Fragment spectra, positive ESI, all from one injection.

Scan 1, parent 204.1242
(51.0243, 5) (111.0794, 6) (111.1088, 6) (112.9671, 8) (121.0764, 6) [C7H9N2+ (loss of C3H5N3)] (122.0718, 13) [C6H8N3+ (loss of C4H6N2)] (124.0869, 6) [C6H10N3+ (loss of C4H4N2)] (136.0866, 10) [C7H10N3+ (loss of C3H4N2)] (143.0986, 5) (146.0709, 6) [C8H8N3+ (loss of C2H6N2)] (161.0823, 13) [C8H9N4+ (loss of C2H5N)] (162.0771, 5) [C7H8N5+ (loss of C3H6)] (162.1024, 11) [C9H12N3+ (loss of CH2N2)] (163.0979, 33) [C8H11N4+ (loss of C2H3N)] (164.1055, 13) [C8H12N4+•] (172.1883, 5) (187.0979, 20) [C10H11N4+ (loss of NH3)] (204.1243, 100) [C10H14N5+ (precursor)]
ID: Composition C10H14N5+; not identified further. Eluted at 17.4 min.

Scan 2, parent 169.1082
(59.0611, 31) [C2H7N2+ (loss of C5H6N2O)] (70.0658, 9) [C4H8N+ (loss of C3H5N3O)] (72.0814, 7) [C4H10N+ (loss of C3H3N3O)] (84.0813, 15) [C5H10N+ (loss of C2H3N3O)] (85.0766, 39) [C4H9N2+ (loss of C3H4N2O)] (98.0717, 15) [C4H8N3+ (loss of C3H5NO)] (109.0763, 7) [C6H9N2+ (loss of CH4N2O)] (110.0716, 30) [C5H8N3+ (loss of C2H5NO)] (111.0920, 100) [C6H11N2+ (loss of CH2N2O)] (112.0871, 13) [C5H10N3+ (loss of C2H3NO)] (114.1031, 6) [C5H12N3+ (loss of C2HNO)] (124.0870, 8) [C6H10N3+ (loss of CH3NO)] (126.1026, 16) [C6H12N3+ (loss of HNCO)] (128.1183, 19) (151.0979, 10) [C7H11N4+ (loss of H2O)] (152.0818, 12) [C7H10N3O+ (loss of NH3)] (152.1184, 17) (169.1083, 51) [C7H13N4O+ (precursor)]
ID: Composition C7H13N4O+; not identified further. Eluted at 17.4 min.

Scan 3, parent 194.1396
(59.0610, 5) [C2H7N2+ (loss of C7H9N3)] (72.0449, 5) (72.0814, 5) [C4H10N+ (loss of C5H6N4)] (84.0561, 5) [C3H6N3+ (loss of C6H10N2)] (85.0765, 5) [C4H9N2+ (loss of C5H7N3)] (109.0764, 6) [C6H9N2+ (loss of C3H7N3)] (110.0717, 13) [C5H8N3+ (loss of C4H8N2)] (111.0919, 18) [C6H11N2+ (loss of C3H5N3)] (112.0872, 22) [C5H10N3+ (loss of C4H6N2)] (114.1027, 7) [C5H12N3+ (loss of C4H4N2)] (126.1028, 5) [C6H12N3+ (loss of C3H4N2)] (136.0870, 22) [C7H10N3+ (loss of C2H6N2)] (151.0979, 21) [C7H11N4+ (loss of C2H5N)] (152.1184, 5) [C8H14N3+ (loss of CH2N2)] (153.1136, 39) [C7H13N4+ (loss of C2H3N)] (177.0770, 4) (177.1135, 21) (194.1400, 100) [C9H16N5+ (precursor)]
ID: Composition C9H16N5+; not identified further. Eluted at 17.4 min.

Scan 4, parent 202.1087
(58.9663, 4) (79.8858, 4) (120.0557, 6) [C6H6N3+ (loss of C4H6N2)] (134.0714, 11) [C7H8N3+ (loss of C3H4N2)] (147.9827, 5) (161.0821, 38) [C8H9N4+ (loss of C2H3N)] (162.0899, 26) [C8H10N4+•] (175.0979, 24) [C9H11N4+ (loss of HCN)] (202.1086, 100) [C10H12N5+ (precursor)]
ID: Composition C10H12N5+; not identified further. Eluted at 17.4 min.

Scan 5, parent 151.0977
(67.0297, 1) (68.0501, 7) [C4H6N+ (loss of C3H5N3)] (69.0453, 3) [C3H5N2+ (loss of C4H6N2)] (77.9993, 3) (82.0657, 1) (83.0610, 4) [C4H7N2+ (loss of C3H4N2)] (84.0562, 3) [C3H6N3+ (loss of C4H5N)] (85.0766, 1) (87.0046, 4) (107.0608, 1) (109.0763, 5) [C6H9N2+ (loss of CH2N2)] (110.0204, 2) (110.0716, 29) [C5H8N3+ (loss of C2H3N)] (111.0794, 59) (113.9639, 1) (124.0871, 9) [C6H10N3+ (loss of HCN)] (134.0713, 7) [C7H8N3+ (loss of NH3)] (151.0978, 100) [C7H11N4+ (precursor)]
ID: Composition C7H11N4+; not identified further. Eluted at 17.4 min.

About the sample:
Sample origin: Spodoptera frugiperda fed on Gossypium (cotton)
Acquired on: Q Exactive
Preparation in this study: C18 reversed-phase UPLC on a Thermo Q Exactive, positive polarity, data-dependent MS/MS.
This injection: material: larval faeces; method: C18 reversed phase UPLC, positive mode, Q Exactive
Project: Massive Cotton pos gutcontent faeces
Repository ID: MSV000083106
